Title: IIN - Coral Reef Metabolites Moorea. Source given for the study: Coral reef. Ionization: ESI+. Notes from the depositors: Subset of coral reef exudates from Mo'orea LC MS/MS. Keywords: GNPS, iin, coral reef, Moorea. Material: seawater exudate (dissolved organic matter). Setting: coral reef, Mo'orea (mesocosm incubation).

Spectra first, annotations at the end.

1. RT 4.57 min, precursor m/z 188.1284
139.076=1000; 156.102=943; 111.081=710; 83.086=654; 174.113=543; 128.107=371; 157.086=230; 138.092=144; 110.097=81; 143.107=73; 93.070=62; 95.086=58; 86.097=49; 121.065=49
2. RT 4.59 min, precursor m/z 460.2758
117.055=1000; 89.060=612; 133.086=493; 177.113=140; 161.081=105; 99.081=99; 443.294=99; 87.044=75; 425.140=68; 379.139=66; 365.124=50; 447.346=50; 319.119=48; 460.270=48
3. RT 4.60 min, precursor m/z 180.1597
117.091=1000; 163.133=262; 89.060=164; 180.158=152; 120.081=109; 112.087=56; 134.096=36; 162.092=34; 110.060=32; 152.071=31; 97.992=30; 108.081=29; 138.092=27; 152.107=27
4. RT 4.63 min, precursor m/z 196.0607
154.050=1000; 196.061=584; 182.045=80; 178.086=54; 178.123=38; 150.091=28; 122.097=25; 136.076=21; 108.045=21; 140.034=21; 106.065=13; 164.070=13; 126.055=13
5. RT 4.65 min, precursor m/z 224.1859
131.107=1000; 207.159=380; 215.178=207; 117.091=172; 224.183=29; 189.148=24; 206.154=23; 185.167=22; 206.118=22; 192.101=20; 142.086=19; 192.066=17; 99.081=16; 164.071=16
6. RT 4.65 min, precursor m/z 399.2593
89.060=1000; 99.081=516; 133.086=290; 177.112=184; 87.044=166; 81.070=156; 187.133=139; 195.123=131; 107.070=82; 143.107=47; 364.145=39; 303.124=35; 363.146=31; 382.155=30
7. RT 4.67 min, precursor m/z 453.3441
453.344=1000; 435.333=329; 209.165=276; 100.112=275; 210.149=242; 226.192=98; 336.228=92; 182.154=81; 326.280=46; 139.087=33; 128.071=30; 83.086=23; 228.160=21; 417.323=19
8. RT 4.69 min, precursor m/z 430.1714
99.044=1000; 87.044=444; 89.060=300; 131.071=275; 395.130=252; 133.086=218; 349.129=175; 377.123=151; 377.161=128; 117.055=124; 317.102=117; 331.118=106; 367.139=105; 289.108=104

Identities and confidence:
1 (188.1284): C9H18NO3+; most likely C9H17NO3 as [M+H]+. No structure assigned. Likely class: Fatty Acyls. Estimated probability 0.93.
Candidates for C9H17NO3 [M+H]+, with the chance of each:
  methyl 8-amino-8-oxooctanoate, COC(=O)CCCCCCC(N)=O (0.35)
  9-amino-9-oxononanoic acid, NC(=O)CCCCCCCC(=O)O (0.04)
  other (0.61)
Peak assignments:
  174.113 = C8H16NO3+ loss of CH2
  157.086 = C8H13O3+ loss of CH5N
  156.102 = C8H14NO2+ loss of CH4O
  143.107 = C8H15O2+ loss of CH3NO
  139.076 = C8H11O2+ loss of CH7NO
  138.092 = C8H12NO+ loss of CH6O2
  128.107 = C7H14NO+ loss of C2H4O2
  121.065 = C8H9O+ loss of CH9NO2
  111.081 = C7H11O+ loss of C2H7NO2
  110.097 = C7H12N+ loss of C2H6O3
  95.086 = C7H11+ loss of C2H7NO3
  93.070 = C7H9+ loss of C2H9NO3
  86.097 = C5H12N+
  83.086 = C6H11+
2 (460.2758): C19H42NO11+; most likely C19H38O11 as [M+NH4]+. No structure assigned. Likely class: Carboxylic acids and derivatives.
Candidates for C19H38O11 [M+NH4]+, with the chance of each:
  COC(=O)COCCOCCOCCOCCOCCOCCOCCOCCO (0.23)
  O=C(O)CCOCCOCCOCCOCCOCCOCCOCCOCCO (0.07)
  other (0.70)
Peak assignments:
  177.113 = C8H17O4+
  161.081 = C7H13O4+
  133.086 = C6H13O3+
  117.055 = C5H9O3+
  99.081 = C6H11O+
  89.060 = C4H9O2+
  87.044 = C4H7O2+
3 (180.1597): Composition C8H22NO3+; not identified further. Another ion of the same compound would help confirm this. Estimated probability 0.98.
Peak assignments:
  180.158 = precursor
  163.133 = C8H19O3+ loss of NH3
  117.091 = C6H13O2+ loss of C2H9NO
  89.060 = C4H9O2+ loss of C4H13NO
4 (196.0607): Composition C9H10NO4+; not identified further. Likely class: Pyridines and derivatives.
Peak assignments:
  196.061 = precursor
  182.045 = C8H8NO4+ loss of CH2
  154.050 = C7H8NO3+ loss of C2H2O
5 (224.1859): C10H26NO4+; most likely C10H22O4 as [M+NH4]+. No structure assigned. Estimated probability 0.99.
Candidates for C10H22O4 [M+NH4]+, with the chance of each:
  COCC(C)OCC(C)OCC(C)O (0.20)
  1-[1-(2-methoxypropoxy)propan-2-yloxy]propan-2-ol, COC(C)COCC(C)OCC(C)O (0.05)
  3-[3-(3-methoxypropoxy)propoxy]propan-1-ol, COCCCOCCCOCCCO (0.04)
  1-[2-(2-methoxypropoxy)propoxy]propan-2-ol, COC(C)COC(C)COCC(C)O (0.04)
  other (0.67)
Peak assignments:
  207.159 = C10H23O4+ loss of NH3
  131.107 = C7H15O2+ loss of C3H11NO2
  117.091 = C6H13O2+
6 (399.2593): C18H39O9+; most likely C18H38O9 as [M+H]+. No structure assigned.
Peak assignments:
  195.123 = C8H19O5+
  187.133 = C10H19O3+
  177.112 = C8H17O4+
  143.107 = C8H15O2+
  133.086 = C6H13O3+
  107.070 = C4H11O3+
  99.081 = C6H11O+
  89.060 = C4H9O2+
  87.044 = C4H7O2+
  81.070 = C6H9+
7 (453.3441): Composition C24H45N4O4+; not identified further. Likely class: Lactams.
Peak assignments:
  453.344 = precursor
  435.333 = C24H43N4O3+ loss of H2O
  417.323 = C24H41N4O2+ loss of 2 H2O
  336.228 = C18H30N3O3+
  326.280 = C18H36N3O2+
  228.160 = C12H22NO3+
  226.192 = C12H24N3O+
  210.149 = C12H20NO2+
  209.165 = C12H21N2O+
  182.154 = C11H20NO+
  139.087 = C7H11N2O+
  128.071 = C6H10NO2+
  100.112 = C6H14N+
  83.086 = C6H11+
8 (430.1714): C19H28NO10+; most likely C19H24O10 as [M+NH4]+. No structure assigned.
Peak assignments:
  377.123 = C19H21O8+ loss of 2 H2O + NH3
  367.139 = C18H23O8+ loss of CH5NO2
  349.129 = C18H21O7+ loss of CH7NO3
  331.118 = C18H19O6+ loss of CH9NO4
  317.102 = C17H17O6+
  289.108 = C16H17O5+
  133.086 = C6H13O3+
  131.071 = C6H11O3+
  117.055 = C5H9O3+
  99.044 = C5H7O2+
  89.060 = C4H9O2+
  87.044 = C4H7O2+
